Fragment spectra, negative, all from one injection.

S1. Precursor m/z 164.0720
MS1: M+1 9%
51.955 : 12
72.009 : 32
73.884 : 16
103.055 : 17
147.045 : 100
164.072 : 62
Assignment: Ion C9H10NO2-, likely [M-H]- of C9H11NO2; structure open. Estimated probability 0.94. It comes off at 267 s. Collision energy 77.
Annotated peaks: 164.072 = C9H10NO2- precursor; 147.045 = C9H7O2- loss of NH3; 103.055 = C8H7- loss of CH3NO2; 72.009 = C2H2NO2- loss of C7H8
Chance of each structure for C9H11NO2 [M-H]-: Phenylalanine, NC(Cc1ccccc1)C(=O)O: 0.12; other: 0.88

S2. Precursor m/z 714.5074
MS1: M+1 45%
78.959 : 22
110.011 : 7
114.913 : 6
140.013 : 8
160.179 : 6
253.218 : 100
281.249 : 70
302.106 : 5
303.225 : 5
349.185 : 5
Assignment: Head-group and chain ions give phosphatidylethanolamine: PE 16:1_18:1, C39H74NO8P, [M-H]-. Double-bond positions are not determined. It comes off at 249 s. Collision energy 77.
Annotated peaks: 281.249 = C18H33O2-; 253.218 = C16H29O2-; 140.013 = C2H7NO4P-; 78.959 = O3P-

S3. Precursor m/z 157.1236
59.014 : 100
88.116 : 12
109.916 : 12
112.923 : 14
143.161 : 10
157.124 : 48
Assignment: Ion C9H17O2-, likely [M-H]- of C9H18O2; structure open. Estimated probability 0.92. It comes off at 249 s. Collision energy 77.
Annotated peaks: 157.124 = C9H17O2- precursor; 59.014 = C2H3O2- loss of C7H14
Chance of each structure for C9H18O2 [M-H]-: Heptyl acetate, CCCCCCCOC(C)=O: 0.28; other: 0.72

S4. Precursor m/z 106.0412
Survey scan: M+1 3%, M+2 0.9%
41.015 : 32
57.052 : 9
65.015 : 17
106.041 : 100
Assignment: Ion C5H4N3-, likely [M-H]- of C5H5N3; structure open. Estimated probability 0.90. It comes off at 250 s. Collision energy 77.
Annotated peaks: 106.041 = C5H4N3- precursor; 65.015 = C3HN2- loss of C2H3N

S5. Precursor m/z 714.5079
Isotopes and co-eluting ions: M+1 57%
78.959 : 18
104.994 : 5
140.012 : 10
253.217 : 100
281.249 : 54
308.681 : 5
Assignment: Level 3: PE 16:1_18:1 | C39H74NO8P | [M-H]-. Double-bond positions are not determined. It comes off at 257 s. Collision energy 77.
Annotated peaks: 281.249 = C18H33O2-; 253.217 = C16H29O2-; 140.012 = C2H7NO4P-; 78.959 = O3P-

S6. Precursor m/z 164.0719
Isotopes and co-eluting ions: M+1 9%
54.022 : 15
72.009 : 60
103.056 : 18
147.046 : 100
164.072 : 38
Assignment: Best structure, with high confidence: Phenylalanine, NC(Cc1ccccc1)C(=O)O (C9H11NO2, [M-H]-). Class: Carboxylic acids and derivatives. Estimated probability 0.96. It comes off at 264 s. Collision energy 77.
Annotated peaks: 164.072 = C9H10NO2- precursor; 147.046 = C9H7O2- loss of NH3; 103.056 = C8H7- loss of CH3NO2; 72.009 = C2H2NO2- loss of C7H8
Chance of each structure for C9H11NO2 [M-H]-: Phenylalanine, NC(Cc1ccccc1)C(=O)O: 0.96; other: 0.04

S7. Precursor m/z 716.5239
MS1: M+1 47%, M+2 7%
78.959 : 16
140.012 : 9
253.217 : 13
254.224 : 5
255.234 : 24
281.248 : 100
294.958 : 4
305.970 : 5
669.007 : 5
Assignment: Head-group and chain ions give phosphatidylethanolamine: PE 16:0_18:1, C39H76NO8P, [M-H]-. It comes off at 248 s. Collision energy 77.
Annotated peaks: 281.248 = C18H33O2-; 255.234 = C16H31O2-; 253.217 = C16H29O2-; 140.012 = C2H7NO4P-; 78.959 = O3P-

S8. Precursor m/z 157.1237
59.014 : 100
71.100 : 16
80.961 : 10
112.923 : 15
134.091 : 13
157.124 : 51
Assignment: Ion C9H17O2-, likely [M-H]- of C9H18O2; structure open. Estimated probability 0.92. It comes off at 260 s. Collision energy 77.
Annotated peaks: 157.124 = C9H17O2- precursor; 59.014 = C2H3O2- loss of C7H14
Chance of each structure for C9H18O2 [M-H]-: Heptyl acetate, CCCCCCCOC(C)=O: 0.28; other: 0.72

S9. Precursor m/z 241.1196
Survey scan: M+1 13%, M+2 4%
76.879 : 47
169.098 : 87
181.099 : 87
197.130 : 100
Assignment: The ion is C11H17N2O4-. Estimated probability 1.00. It comes off at 272 s. Collision energy 77.
Annotated peaks: 197.130 = C10H17N2O2- loss of CO2; 181.099 = C9H13N2O2- loss of C2H4O2; 169.098 = C8H13N2O2- loss of C3H4O2

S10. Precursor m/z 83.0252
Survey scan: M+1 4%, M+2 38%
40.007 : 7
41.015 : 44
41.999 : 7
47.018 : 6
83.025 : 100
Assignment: Ion C3H3N2O-, likely [M-H]- of C3H4N2O; structure open. Estimated probability 0.95. It comes off at 254 s. Collision energy 77.
Annotated peaks: 83.025 = C3H3N2O- precursor; 41.999 = CNO- loss of C2H3N
Chance of each structure for C3H4N2O [M-H]-: N-cyanoacetamide, CC(=O)NC#N: 0.24; other: 0.76

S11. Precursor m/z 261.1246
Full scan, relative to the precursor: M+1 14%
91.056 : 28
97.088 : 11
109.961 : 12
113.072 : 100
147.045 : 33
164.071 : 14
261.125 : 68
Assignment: The ion is C14H17N2O3-. Class: Carboxylic acids and derivatives. Estimated probability 1.00. It comes off at 268 s. Collision energy 77.
Annotated peaks: 261.125 = C14H17N2O3- precursor; 164.071 = C9H10NO2- loss of C5H7NO; 147.045 = C9H7O2-; 113.072 = C5H9N2O-; 91.056 = C7H7-

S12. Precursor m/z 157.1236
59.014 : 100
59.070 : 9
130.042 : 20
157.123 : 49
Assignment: Ion C9H17O2-, likely [M-H]- of C9H18O2; structure open. Estimated probability 0.94. It comes off at 257 s. Collision energy 77.
Annotated peaks: 157.123 = C9H17O2- precursor; 59.014 = C2H3O2- loss of C7H14
Chance of each structure for C9H18O2 [M-H]-: Heptyl acetate, CCCCCCCOC(C)=O: 0.28; other: 0.72

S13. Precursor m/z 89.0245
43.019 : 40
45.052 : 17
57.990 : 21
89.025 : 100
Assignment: The ion is C3H5O3-. Estimated probability 1.00. It comes off at 274 s. Collision energy 77.
Annotated peaks: 89.025 = C3H5O3- precursor; 43.019 = C2H3O- loss of CH2O2

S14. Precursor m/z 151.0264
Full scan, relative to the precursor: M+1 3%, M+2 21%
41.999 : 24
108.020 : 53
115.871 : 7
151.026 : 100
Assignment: The ion is C5H3N4O2-. Estimated probability 1.00. It comes off at 247 s. Collision energy 77.
Annotated peaks: 151.026 = C5H3N4O2- precursor; 108.020 = C4H2N3O- loss of HNCO; 41.999 = CNO-

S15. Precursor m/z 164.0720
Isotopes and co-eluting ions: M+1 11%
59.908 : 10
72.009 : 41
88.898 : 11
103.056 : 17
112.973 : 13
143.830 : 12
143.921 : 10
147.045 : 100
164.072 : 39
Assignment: Best structure, with high confidence: Phenylalanine, NC(Cc1ccccc1)C(=O)O (C9H11NO2, [M-H]-). Class: Carboxylic acids and derivatives. Estimated probability 0.93. It comes off at 275 s. Collision energy 77.
Annotated peaks: 164.072 = C9H10NO2- precursor; 147.045 = C9H7O2- loss of NH3; 103.056 = C8H7- loss of CH3NO2; 72.009 = C2H2NO2- loss of C7H8
Chance of each structure for C9H11NO2 [M-H]-: Phenylalanine, NC(Cc1ccccc1)C(=O)O: 0.93; other: 0.07

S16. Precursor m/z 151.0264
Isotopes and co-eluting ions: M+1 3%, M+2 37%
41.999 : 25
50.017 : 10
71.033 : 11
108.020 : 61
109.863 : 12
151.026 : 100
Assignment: The ion is C5H3N4O2-. Estimated probability 0.97. It comes off at 251 s. Collision energy 77.
Annotated peaks: 151.026 = C5H3N4O2- precursor; 108.020 = C4H2N3O- loss of HNCO; 41.999 = CNO-

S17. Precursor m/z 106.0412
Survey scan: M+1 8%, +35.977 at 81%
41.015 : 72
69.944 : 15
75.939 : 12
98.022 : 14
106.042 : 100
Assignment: The ion is C5H4N3-. Estimated probability 0.96. It comes off at 255 s. Collision energy 77.

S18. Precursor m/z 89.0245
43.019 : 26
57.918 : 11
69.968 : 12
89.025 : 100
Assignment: The ion is C3H5O3-. Estimated probability 0.98. It comes off at 270 s. Collision energy 77.
Annotated peaks: 89.025 = C3H5O3- precursor; 43.019 = C2H3O- loss of CH2O2

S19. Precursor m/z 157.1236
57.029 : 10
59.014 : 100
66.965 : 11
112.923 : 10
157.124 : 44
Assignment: Ion C9H17O2-, likely [M-H]- of C9H18O2; structure open. Estimated probability 0.99. It comes off at 273 s. Collision energy 77.
Annotated peaks: 157.124 = C9H17O2- precursor; 59.014 = C2H3O2- loss of C7H14
Chance of each structure for C9H18O2 [M-H]-: Heptyl acetate, CCCCCCCOC(C)=O: 0.08; 3-ethyl-3,4-dimethylpentanoic acid, CCC(C)(CC(=O)O)C(C)C: 0.06; 3,5,5-trimethyl-hexanoic acid, CC(CC(=O)O)CC(C)(C)C: 0.04; other: 0.82

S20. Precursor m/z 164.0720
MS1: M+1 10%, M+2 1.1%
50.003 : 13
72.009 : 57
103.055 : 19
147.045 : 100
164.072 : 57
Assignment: Best structure, with high confidence: Phenylalanine, NC(Cc1ccccc1)C(=O)O (C9H11NO2, [M-H]-). Class: Carboxylic acids and derivatives. Estimated probability 0.96. It comes off at 271 s. Collision energy 77.
Annotated peaks: 164.072 = C9H10NO2- precursor; 147.045 = C9H7O2- loss of NH3; 103.055 = C8H7- loss of CH3NO2; 72.009 = C2H2NO2- loss of C7H8
Chance of each structure for C9H11NO2 [M-H]-: Phenylalanine, NC(Cc1ccccc1)C(=O)O: 0.96; other: 0.04

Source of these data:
Organism or sample type: Escherichia coli
Acquired on: Thermo Orbitrap Exploris 240
Dose: 4x MIC
Time: 0 h
Strain: clinical isolate
Material: bacterial cell pellet
Dataset: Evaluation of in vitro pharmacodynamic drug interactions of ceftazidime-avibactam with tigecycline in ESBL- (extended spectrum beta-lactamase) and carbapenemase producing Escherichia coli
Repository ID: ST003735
